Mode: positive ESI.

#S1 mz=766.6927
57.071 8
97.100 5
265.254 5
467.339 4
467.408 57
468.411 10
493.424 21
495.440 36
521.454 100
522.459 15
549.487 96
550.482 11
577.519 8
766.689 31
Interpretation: triacylglycerol; TG 44:1; C47H88O6; [M+NH4]+. Only the total of carbons and double bonds is known.

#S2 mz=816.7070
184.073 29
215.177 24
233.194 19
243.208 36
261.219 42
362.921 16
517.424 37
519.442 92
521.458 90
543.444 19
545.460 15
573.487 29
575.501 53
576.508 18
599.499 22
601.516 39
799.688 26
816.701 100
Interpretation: triacylglycerol; TG 48:4; C51H90O6; [M+NH4]+. Only the total of carbons and double bonds is known.

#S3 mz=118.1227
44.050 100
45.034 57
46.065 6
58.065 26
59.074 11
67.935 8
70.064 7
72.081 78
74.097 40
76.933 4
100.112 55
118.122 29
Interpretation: Neutral formula C6H15NO ([M+H]+); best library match N,N-Diethylethanolamine, SMILES CCN(CC)CCO. No standard was run, so an isomer is possible. Class: Organonitrogen compounds. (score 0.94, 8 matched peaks).

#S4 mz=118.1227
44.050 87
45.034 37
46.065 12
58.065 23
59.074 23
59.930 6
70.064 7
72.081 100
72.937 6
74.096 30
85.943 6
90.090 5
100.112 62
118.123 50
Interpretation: C6H15NO, seen as [M+H]+. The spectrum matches N,N-Diethylethanolamine, CCN(CC)CCO (MSI level 2). Belongs to Organic nitrogen compounds / Organonitrogen compounds. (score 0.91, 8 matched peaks).

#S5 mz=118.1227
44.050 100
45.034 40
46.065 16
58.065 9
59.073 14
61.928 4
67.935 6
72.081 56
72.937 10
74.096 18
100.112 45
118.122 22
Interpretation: [M+H]+, C6H15NO, CCN(CC)CCO, N,N-Diethylethanolamine [level 2]. Class: Organonitrogen compounds. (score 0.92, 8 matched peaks).

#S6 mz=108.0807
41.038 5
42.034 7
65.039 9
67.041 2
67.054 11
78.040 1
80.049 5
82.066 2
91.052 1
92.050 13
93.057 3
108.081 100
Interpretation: [M+H]+, C7H9N, Cc1cccc(C)n1, 2,6-Dimethylpyridine [level 2] Stereochemistry is not determined. Class: Organoheterocyclic compounds / Pyridines and derivatives. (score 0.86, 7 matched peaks).

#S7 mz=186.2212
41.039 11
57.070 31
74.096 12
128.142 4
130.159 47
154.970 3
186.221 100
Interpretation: Ion formula C12H28N+; adduct and structure open. Class: Organonitrogen compounds. Confidence 1.00.

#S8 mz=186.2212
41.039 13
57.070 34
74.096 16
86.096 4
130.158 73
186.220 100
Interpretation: Ion formula C12H28N+; adduct and structure open. Class: Organonitrogen compounds. Confidence 1.00.

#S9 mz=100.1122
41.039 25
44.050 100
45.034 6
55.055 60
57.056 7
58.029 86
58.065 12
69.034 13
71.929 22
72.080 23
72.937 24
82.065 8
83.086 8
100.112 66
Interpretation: C6H14N+; most likely C6H13N as [M+H]+. No structure assigned. Confidence 0.96.
Structure candidates for C6H13N [M+H]+, most likely first: 13% CC1CCCCN1; 6% Cyclohexylamine, NC1CCCCC1; 3% 2,5-dimethylpyrrolidine, CC1CCC(C)N1; 78% other

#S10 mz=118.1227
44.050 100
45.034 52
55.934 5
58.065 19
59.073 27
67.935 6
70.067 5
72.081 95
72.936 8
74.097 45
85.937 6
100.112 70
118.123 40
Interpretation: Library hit: N,N-Diethylethanolamine; C6H15NO; [M+H]+; CCN(CC)CCO. Stereochemistry is not determined. Compound class: Organonitrogen compounds. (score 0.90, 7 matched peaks).

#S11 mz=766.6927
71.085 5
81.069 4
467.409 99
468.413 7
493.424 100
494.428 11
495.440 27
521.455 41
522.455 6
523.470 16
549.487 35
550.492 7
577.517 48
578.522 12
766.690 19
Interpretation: Lipid: TG 44:1 (C47H88O6, [M+NH4]+).

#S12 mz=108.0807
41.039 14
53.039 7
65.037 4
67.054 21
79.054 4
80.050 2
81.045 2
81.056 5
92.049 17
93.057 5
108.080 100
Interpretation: [M+H]+ of C7H9N. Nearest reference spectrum 2,6-Dimethylpyridine, c1(C)cccc(C)n1; the fit is partial, so an isomer is as likely. (Organoheterocyclic compounds / Pyridines and derivatives). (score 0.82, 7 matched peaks).

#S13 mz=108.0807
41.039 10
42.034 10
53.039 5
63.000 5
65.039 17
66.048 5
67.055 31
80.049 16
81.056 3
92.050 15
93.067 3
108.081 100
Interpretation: Ion formula C7H10N+; adduct and structure open. Class: Pyridines and derivatives. Confidence 1.00.

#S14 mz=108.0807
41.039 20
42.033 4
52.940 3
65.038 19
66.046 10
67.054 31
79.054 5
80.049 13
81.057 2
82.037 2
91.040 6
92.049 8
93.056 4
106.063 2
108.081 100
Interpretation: Level 2: 2,6-Dimethylpyridine | C7H9N | [M+H]+ | Cc1cccc(C)n1 Isomers are not excluded. Compound class: Pyridines and derivatives. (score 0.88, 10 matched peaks).

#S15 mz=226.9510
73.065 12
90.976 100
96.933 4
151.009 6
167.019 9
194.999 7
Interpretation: Unknown.

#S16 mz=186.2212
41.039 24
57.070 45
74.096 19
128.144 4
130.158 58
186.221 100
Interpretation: Ion formula C12H28N+; adduct and structure open. Class: Organonitrogen compounds. Confidence 1.00.

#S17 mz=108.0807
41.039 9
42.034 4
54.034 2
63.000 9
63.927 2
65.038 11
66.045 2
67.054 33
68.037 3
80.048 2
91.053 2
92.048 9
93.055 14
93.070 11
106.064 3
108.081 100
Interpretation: Ion formula C7H10N+; adduct and structure open. Class: Pyridines and derivatives. Confidence 1.00.

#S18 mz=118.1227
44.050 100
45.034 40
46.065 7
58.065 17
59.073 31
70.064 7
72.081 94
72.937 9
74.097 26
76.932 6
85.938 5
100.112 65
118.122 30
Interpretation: [M+H]+, C6H15NO, CCN(CC)CCO, N,N-Diethylethanolamine [level 2]. Compound class: Organic nitrogen compounds / Organonitrogen compounds. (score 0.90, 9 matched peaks).

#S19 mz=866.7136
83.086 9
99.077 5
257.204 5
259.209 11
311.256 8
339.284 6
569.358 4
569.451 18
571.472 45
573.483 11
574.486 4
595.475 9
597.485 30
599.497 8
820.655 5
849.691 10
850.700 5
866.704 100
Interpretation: Unknown.

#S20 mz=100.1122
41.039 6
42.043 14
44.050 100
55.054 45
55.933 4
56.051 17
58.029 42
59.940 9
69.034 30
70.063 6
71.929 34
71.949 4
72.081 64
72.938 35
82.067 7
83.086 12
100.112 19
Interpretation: C6H14N+; most likely C6H13N as [M+H]+. No structure assigned. Confidence 0.96.
Structure candidates for C6H13N [M+H]+, most likely first: 13% CC1CCCCN1; 6% Cyclohexylamine, NC1CCCCC1; 3% 2,5-dimethylpyrrolidine, CC1CCC(C)N1; 78% other

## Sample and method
Species: Homo sapiens
Acquired on: 6545 Q-TOF LC/MS
Dataset: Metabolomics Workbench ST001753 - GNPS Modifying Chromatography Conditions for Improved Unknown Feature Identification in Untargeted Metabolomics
